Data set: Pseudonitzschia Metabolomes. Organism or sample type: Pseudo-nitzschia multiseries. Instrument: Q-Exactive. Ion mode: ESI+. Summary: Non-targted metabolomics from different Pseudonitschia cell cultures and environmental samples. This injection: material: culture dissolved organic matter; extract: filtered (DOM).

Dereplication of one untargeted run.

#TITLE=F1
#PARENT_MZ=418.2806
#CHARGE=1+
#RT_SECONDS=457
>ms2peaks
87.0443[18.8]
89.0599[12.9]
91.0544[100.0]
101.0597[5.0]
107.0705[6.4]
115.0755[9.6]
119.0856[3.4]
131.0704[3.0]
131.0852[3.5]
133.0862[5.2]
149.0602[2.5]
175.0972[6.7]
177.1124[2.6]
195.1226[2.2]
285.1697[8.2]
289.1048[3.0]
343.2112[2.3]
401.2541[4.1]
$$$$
Likely formula C21H36O7 ([M+NH4]+, ion C21H40NO7+). Likely class: Benzene and substituted derivatives.

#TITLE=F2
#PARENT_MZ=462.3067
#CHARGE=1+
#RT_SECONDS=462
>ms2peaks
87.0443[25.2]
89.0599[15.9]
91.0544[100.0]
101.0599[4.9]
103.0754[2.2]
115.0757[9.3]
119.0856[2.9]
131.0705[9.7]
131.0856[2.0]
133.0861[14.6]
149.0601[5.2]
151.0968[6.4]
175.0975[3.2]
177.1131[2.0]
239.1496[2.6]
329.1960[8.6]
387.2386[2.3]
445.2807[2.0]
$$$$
Likely formula C23H40O8 ([M+NH4]+, ion C23H44NO8+).

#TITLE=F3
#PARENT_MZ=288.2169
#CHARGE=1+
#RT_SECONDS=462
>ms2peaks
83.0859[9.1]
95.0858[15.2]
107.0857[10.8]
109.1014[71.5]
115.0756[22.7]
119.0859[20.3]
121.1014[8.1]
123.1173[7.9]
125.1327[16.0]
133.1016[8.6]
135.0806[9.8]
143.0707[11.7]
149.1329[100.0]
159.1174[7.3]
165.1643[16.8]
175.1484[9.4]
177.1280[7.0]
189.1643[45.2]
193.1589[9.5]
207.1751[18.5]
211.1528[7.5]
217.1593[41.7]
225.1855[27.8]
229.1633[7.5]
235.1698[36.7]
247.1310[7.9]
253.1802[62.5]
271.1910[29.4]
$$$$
Likely formula C15H26O4 ([M+NH4]+, ion C15H30NO4+).

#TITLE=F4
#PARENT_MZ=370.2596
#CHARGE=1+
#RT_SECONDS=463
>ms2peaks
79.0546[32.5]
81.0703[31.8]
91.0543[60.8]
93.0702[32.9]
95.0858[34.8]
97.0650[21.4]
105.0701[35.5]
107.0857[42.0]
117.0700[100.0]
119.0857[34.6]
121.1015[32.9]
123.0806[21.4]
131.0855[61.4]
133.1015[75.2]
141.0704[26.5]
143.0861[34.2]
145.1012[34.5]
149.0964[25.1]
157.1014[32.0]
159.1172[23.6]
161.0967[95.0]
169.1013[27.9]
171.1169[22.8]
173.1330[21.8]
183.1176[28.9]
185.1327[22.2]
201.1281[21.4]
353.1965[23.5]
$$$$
The ion is C20H36NO5+.

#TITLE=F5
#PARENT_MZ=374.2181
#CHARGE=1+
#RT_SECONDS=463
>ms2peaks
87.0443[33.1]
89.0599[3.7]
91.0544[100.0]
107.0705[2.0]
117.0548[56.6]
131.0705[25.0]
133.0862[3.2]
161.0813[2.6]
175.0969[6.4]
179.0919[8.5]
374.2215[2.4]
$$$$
Likely formula C18H28O7 ([M+NH4]+, ion C18H32NO7+).
Possible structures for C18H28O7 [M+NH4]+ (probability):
COC(=O)COCCOCCOCCOCCOCc1ccccc1 (0.08)
O=C(CCOCCOCCOCCOCCO)OCc1ccccc1 (0.08)
O=C(O)CCOCCOCCOCCOCCOCc1ccccc1 (0.08)
other (0.76)

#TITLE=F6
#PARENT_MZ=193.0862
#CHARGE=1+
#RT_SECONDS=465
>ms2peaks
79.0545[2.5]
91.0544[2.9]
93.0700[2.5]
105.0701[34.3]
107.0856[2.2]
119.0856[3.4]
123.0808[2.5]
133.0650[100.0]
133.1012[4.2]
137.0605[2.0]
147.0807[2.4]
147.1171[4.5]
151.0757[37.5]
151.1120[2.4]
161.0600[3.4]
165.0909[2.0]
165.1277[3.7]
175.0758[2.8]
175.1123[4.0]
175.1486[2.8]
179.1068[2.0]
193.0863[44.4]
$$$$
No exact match. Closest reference: 5-phenylvaleric acid, O=C(O)CCCCc1ccccc1 ([M+H]+ 179.1067), shifted by +13.9793 (+O -H2). Likely C11H12O3, observed as [M+H]+. Reads as CH2 oxidized to a carbonyl. The formula is firmer than the structure.

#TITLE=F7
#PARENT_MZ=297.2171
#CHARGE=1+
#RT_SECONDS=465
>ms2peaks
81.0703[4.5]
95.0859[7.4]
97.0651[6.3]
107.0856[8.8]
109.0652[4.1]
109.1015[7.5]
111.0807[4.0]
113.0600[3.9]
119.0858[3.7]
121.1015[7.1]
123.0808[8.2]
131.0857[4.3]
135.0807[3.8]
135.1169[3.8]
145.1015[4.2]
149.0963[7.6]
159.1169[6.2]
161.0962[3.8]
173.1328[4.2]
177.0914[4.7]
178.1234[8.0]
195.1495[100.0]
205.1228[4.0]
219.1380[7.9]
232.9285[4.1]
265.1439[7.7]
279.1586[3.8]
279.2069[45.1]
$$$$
Tentative composition C16H29N2O3+.

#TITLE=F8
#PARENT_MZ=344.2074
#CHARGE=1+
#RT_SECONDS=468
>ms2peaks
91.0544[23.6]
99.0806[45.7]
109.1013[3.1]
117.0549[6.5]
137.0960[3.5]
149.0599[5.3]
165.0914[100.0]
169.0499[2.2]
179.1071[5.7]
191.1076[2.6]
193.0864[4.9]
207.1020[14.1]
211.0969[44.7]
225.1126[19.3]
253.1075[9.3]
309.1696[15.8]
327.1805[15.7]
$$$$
Likely formula C17H26O6 ([M+NH4]+, ion C17H30NO6+).

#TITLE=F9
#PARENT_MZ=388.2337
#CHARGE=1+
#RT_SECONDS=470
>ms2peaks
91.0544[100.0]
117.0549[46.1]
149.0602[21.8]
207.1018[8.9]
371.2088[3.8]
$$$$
Likely formula C19H30O7 ([M+NH4]+, ion C19H34NO7+).

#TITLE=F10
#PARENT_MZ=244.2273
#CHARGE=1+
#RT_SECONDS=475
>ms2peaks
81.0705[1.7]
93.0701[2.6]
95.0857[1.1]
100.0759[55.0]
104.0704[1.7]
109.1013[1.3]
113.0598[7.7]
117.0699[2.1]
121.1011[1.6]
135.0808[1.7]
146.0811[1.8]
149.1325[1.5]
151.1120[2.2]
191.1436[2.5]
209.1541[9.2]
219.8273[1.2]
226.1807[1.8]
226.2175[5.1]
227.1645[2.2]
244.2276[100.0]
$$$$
Likely formula C14H29NO2 ([M+H]+, ion C14H30NO2+).

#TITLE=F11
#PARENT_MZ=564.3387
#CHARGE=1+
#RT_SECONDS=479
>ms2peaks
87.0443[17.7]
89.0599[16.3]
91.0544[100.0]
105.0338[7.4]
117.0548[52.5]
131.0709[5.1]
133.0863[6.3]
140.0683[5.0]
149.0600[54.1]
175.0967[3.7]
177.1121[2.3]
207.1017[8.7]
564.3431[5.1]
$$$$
Likely formula C27H46O11 ([M+NH4]+, ion C27H50NO11+).

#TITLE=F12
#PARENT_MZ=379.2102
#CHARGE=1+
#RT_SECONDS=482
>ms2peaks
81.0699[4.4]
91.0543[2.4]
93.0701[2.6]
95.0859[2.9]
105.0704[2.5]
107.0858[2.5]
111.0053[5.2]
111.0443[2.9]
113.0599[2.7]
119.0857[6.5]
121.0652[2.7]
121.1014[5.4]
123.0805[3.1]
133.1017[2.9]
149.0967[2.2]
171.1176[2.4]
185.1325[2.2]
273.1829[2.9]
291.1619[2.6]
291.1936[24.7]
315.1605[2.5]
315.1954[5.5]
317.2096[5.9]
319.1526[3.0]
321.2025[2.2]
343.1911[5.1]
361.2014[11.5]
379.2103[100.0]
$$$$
Likely formula C19H32O6 ([M+Na]+, ion C19H32NaO6+).

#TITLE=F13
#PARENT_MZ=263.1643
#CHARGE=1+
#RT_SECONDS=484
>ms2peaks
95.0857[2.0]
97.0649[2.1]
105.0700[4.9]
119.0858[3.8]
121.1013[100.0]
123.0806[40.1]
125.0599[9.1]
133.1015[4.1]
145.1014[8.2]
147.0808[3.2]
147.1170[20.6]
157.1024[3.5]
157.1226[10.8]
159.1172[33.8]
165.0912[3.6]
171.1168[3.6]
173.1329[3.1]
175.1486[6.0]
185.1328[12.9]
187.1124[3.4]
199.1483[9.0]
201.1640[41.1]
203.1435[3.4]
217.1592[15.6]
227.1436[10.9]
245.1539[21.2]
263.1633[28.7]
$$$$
The ion is C16H23O3+.

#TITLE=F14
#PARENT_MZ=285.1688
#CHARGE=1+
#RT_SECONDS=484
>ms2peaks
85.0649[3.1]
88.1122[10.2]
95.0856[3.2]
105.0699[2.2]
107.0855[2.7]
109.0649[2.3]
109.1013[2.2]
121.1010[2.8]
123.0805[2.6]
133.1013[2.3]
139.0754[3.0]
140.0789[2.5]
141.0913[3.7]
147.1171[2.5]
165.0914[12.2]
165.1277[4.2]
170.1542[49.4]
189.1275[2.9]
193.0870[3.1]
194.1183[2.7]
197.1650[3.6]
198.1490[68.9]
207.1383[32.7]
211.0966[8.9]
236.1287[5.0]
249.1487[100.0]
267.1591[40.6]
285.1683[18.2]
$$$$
The ion is C15H25O5+. This ion alone may not settle the call.

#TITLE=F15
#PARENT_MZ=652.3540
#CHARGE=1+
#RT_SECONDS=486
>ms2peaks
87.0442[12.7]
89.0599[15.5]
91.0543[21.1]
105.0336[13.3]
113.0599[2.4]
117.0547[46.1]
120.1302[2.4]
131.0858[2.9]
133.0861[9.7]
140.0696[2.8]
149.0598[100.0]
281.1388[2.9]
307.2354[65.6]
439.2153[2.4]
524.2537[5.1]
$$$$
The ion is C30H54NO14+. Likely class: Benzene and substituted derivatives.

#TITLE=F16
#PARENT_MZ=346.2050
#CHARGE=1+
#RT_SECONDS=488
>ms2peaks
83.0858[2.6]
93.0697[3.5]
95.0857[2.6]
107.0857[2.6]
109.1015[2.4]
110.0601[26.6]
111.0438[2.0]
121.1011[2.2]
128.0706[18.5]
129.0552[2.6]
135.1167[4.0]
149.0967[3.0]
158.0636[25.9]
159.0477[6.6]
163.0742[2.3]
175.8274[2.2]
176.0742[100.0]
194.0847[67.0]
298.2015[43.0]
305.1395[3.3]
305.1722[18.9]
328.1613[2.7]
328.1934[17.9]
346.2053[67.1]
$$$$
Tentative composition C17H32NO4S+.

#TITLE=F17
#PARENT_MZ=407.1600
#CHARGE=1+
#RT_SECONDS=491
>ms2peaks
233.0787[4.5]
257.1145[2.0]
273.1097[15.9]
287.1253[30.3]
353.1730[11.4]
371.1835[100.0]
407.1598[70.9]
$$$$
Likely formula C20H29ClO5 ([M+Na]+, ion C20H29ClNaO5+).

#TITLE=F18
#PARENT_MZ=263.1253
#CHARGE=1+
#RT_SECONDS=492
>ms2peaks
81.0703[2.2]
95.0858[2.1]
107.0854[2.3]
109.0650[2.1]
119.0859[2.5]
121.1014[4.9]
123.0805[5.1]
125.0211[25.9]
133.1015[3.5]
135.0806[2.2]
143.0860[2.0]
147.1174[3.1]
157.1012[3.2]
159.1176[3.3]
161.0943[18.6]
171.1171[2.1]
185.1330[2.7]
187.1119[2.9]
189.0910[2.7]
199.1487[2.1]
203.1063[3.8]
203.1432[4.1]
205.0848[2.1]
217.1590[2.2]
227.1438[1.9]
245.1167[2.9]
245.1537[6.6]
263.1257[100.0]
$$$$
Likely formula C13H20O4 ([M+Na]+, ion C13H20NaO4+).

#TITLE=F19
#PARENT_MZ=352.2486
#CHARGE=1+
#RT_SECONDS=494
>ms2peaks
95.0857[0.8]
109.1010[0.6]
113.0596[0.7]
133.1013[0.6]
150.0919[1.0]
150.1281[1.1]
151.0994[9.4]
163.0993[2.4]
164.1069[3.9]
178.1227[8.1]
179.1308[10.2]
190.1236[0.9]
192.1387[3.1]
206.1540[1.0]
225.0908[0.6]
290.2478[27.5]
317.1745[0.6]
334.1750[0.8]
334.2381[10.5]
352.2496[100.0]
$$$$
The ion is C20H34NO4+.

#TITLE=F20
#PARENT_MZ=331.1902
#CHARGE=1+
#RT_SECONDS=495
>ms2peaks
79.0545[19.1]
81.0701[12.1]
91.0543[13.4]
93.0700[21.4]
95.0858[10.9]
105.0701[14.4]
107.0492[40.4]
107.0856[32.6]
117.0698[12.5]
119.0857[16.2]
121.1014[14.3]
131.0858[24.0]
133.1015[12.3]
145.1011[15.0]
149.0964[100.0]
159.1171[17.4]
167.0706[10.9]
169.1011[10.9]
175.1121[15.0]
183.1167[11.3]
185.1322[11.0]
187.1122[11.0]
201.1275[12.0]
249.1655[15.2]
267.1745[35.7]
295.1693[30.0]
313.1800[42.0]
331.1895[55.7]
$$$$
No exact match. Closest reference: 5-[2-(furan-3-yl)ethyl]-8a-(hydroxymethyl)-5,6-dimethyl-3,4,4a,6,7,8-hexahydronaphthalene-1-carboxylic acid, CC1CCC2(CO)C(C(=O)O)=CCCC2C1(C)CCc1ccoc1 ([M+H]+ 333.2060), shifted by -2.0157 (-H2). Likely C20H26O4, observed as [M+H]+. Probably two fewer hydrogens (one more ring or double bond); the site is not known. The link is tentative.

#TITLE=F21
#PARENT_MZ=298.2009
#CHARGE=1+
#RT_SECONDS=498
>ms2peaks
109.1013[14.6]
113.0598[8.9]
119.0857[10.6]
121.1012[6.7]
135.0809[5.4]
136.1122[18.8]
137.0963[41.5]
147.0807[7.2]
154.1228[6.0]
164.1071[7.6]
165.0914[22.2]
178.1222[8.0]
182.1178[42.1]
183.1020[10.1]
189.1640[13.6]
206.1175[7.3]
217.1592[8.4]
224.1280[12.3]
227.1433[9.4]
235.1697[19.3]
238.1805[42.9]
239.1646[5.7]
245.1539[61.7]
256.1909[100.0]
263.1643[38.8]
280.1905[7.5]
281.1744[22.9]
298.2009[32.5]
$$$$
Tentative composition C16H28NO4+.

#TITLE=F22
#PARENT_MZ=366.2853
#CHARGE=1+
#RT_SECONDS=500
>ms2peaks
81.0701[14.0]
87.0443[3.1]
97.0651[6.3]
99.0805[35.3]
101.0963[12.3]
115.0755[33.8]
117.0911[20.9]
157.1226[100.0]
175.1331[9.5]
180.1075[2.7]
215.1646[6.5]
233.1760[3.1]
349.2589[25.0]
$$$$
Likely formula C18H36O6 ([M+NH4]+, ion C18H40NO6+).
Possible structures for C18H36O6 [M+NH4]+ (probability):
C=CCOCC(C)OCC(C)OCC(C)OCC(C)OCC(C)O (0.17)
CC1COC(C)COC(C)COC(C)COC(C)COC(C)CO1 (0.11)
1,5,9,13,17,21-hexaoxacyclotetracosane, C1COCCCOCCCOCCCOCCCOCCCOC1 (0.07)
C=CCOC(C)COC(C)COC(C)COC(C)COC(C)CO (0.04)
other (0.61)
